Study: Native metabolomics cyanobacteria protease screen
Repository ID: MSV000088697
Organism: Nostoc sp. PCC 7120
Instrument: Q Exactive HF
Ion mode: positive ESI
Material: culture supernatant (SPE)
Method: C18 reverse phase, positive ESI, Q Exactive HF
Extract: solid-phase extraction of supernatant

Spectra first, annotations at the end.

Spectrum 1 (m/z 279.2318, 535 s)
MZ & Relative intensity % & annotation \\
95.0860 & 100 & C7H11+ \\
81.0704 & 86 & C6H9+ \\
67.0549 & 83 & C5H7+ \\
109.1015 & 81 & C8H13+ \\
279.2313 & 38 & C18H31O2+ (precursor) \\
123.1170 & 23 & C9H15+ \\
93.0705 & 20 & C7H9+ \\
69.0703 & 19 & C5H9+ \\
107.0858 & 19 & C8H11+ \\
83.0861 & 17 & C6H11+ \\
55.0549 & 15 & C4H7+ \\
121.1017 & 10 & C9H13+ \\
261.2211 & 10 & C18H29O+ \\
79.0549 & 10 & C6H7+ \\
137.1327 & 10 & C10H17+ \\
111.0807 & 8 & C7H11O+ \\
135.1169 & 7 & C10H15+ \\
147.1181 & 7 & C11H15+ \\
Spectrum 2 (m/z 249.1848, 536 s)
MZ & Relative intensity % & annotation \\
71.0497 & 100 & C4H7O+ \\
163.1116 & 65 & C11H15O+ \\
249.1846 & 46 & C16H25O2+ (precursor) \\
113.0963 & 45 & C7H13O+ \\
145.1011 & 34 & C11H13+ \\
135.1169 & 28 & C10H15+ \\
93.0703 & 28 & C7H9+ \\
231.1743 & 26 & C16H23O+ \\
81.0704 & 25 & C6H9+ \\
79.0548 & 24 & C6H7+ \\
123.0807 & 20 & C8H11O+ \\
107.0858 & 20 & C8H11+ \\
121.1014 & 19 & C9H13+ \\
133.1014 & 18 & C10H13+ \\
147.1167 & 18 & C11H15+ \\
67.0549 & 18 & C5H7+ \\
95.0860 & 17 & C7H11+ \\
137.0961 & 16 & C9H13O+ \\
Spectrum 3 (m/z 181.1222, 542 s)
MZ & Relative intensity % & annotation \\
181.1223 & 100 & C11H17O2+ (precursor) \\
135.1169 & 31 & C10H15+ \\
163.1117 & 23 & C11H15O+ \\
107.0859 & 15 & C8H11+ \\
121.1013 & 10 & C9H13+ \\
95.0860 & 9 & C7H11+ \\
145.1012 & 7 & C11H13+ \\
93.0703 & 6 & C7H9+ \\
139.0755 & 6 & C8H11O2+ \\
81.0704 & 4 & C6H9+ \\
125.0598 & 3 & C7H9O2+ \\
123.0806 & 2 & C8H11O+ \\
59.0498 & 2 & C3H7O+ \\
153.1275 & 2 & C10H17O+ \\
121.0651 & 2 & C8H9O+ \\
119.0859 & 2 & C9H11+ \\
109.1015 & 1 & C8H13+ \\
79.0547 & 1 & C6H7+ \\
Spectrum 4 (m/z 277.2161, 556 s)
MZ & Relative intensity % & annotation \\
93.0703 & 100 & C7H9+ \\
277.2155 & 99 & C18H29O2+ (precursor) \\
135.1169 & 91 & C10H15+ \\
121.1014 & 75 & C9H13+ \\
81.0704 & 74 & C6H9+ \\
107.0859 & 71 & C8H11+ \\
149.1325 & 50 & C11H17+ \\
67.0549 & 48 & C5H7+ \\
95.0860 & 47 & C7H11+ \\
79.0548 & 40 & C6H7+ \\
109.1017 & 34 & C8H13+ \\
69.0704 & 24 & C5H9+ \\
119.0852 & 22 & C9H11+ \\
147.1168 & 21 & C11H15+ \\
133.1014 & 20 & C10H13+ \\
55.0550 & 19 & C4H7+ \\
91.0546 & 18 & C7H7+ \\
105.0701 & 17 & C8H9+ \\
Spectrum 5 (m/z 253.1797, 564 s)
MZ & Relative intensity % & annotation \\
111.0808 & 100 & C7H11O+ \\
207.1744 & 96 & C14H23O+ \\
123.1171 & 57 & C9H15+ \\
189.1635 & 51 & C14H21+ \\
97.0652 & 46 & C6H9O+ \\
235.1693 & 45 & C15H23O2+ \\
137.0963 & 40 & C9H13O+ \\
133.1015 & 33 & C10H13+ \\
109.1014 & 33 & C8H13+ \\
95.0860 & 31 & C7H11+ \\
123.0807 & 27 & C8H11O+ \\
81.0704 & 26 & C6H9+ \\
253.1788 & 25 & C15H25O3+ (precursor) \\
119.0858 & 21 & C9H11+ \\
175.1476 & 18 & C13H19+ \\
147.1167 & 18 & C11H15+ \\
121.1012 & 18 & C9H13+ \\
69.0705 & 18 & C5H9+ \\
Spectrum 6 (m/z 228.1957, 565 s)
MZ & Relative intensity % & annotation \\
95.0859 & 100 & C7H11+ \\
109.1014 & 69 & C8H13+ \\
83.0862 & 53 & C6H11+ \\
81.0704 & 47 & C6H9+ \\
67.0548 & 37 & C5H7+ \\
175.1485 & 32 & C13H19+ \\
60.0450 & 26 & C2H6NO+ \\
69.0704 & 22 & C5H9+ \\
55.0549 & 21 & C4H7+ \\
97.1014 & 19 & C7H13+ \\
57.0705 & 18 & C4H9+ \\
133.1017 & 16 & C10H13+ \\
147.1170 & 15 & C11H15+ \\
193.1594 & 14 & C13H21O+ \\
123.1162 & 13 & C9H15+ \\
119.0858 & 12 & C9H11+ \\
116.1075 & 12 & C6H14NO+ \\
93.0698 & 12 & C7H9+ \\
Spectrum 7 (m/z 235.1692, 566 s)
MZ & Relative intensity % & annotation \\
235.1691 & 100 & C15H23O2+ (precursor) \\
93.0705 & 39 & C7H9+ \\
57.0706 & 25 & C4H9+ \\
179.1060 & 24 &  \\
123.1173 & 24 & C9H15+ \\
95.0858 & 23 & C7H11+ \\
175.1481 & 20 & C13H19+ \\
121.1013 & 20 & C9H13+ \\
81.0702 & 19 & C6H9+ \\
109.1011 & 18 & C8H13+ \\
119.0855 & 16 & C9H11+ \\
107.0856 & 16 & C8H11+ \\
133.1009 & 16 & C10H13+ \\
135.1166 & 14 & C10H15+ \\
91.0545 & 11 & C7H7+ \\
79.0544 & 11 & C6H7+ \\
217.1951 & 10 &  \\
137.0963 & 10 & C9H13O+ \\
Spectrum 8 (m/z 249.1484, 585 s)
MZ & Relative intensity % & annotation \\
203.1430 & 100 & C14H19O+ \\
137.0961 & 57 & C9H13O+ \\
161.1326 & 57 & C12H17+ \\
175.1480 & 49 & C13H19+ \\
231.1382 & 45 & C15H19O2+ \\
185.1326 & 41 & C14H17+ \\
109.1013 & 41 & C8H13+ \\
213.1269 & 41 & C15H17O+ \\
189.1273 & 39 & C13H17O+ \\
133.1011 & 36 & C10H13+ \\
161.0963 & 34 & C11H13O+ \\
147.1167 & 31 & C11H15+ \\
249.1482 & 30 & C15H21O3+ (precursor) \\
145.1011 & 28 & C11H13+ \\
119.0856 & 28 & C9H11+ \\
159.1165 & 27 & C12H15+ \\
133.0649 & 27 & C9H9O+ \\
125.0597 & 25 & C7H9O2+ \\

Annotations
1 (279.2318): The ion is C18H31O2+. Likely class: Fatty Acyls. Confidence 1.00.
2 (249.1848): The ion is C16H25O2+. Confidence 1.00.
3 (181.1222): Dihydroactinidiolide, C11H16O2, [M+H]+, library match (level 2). SMILES CC1(C)CCCC2(C)OC(=O)C=C12. Compound class: Organoheterocyclic compounds > Benzofurans.
4 (277.2161): The ion is C18H29O2+. Confidence 1.00.
5 (253.1797): Ion C15H25O3+, likely [M+H]+ of C15H24O3; structure open.
6 (228.1957): The ion is C13H26NO2+.
7 (235.1692): The ion is C15H23O2+. Confidence 1.00.
8 (249.1484): Ion C15H21O3+, likely [M+H]+ of C15H20O3; structure open. Likely class: Prenol lipids. Confidence 0.95.
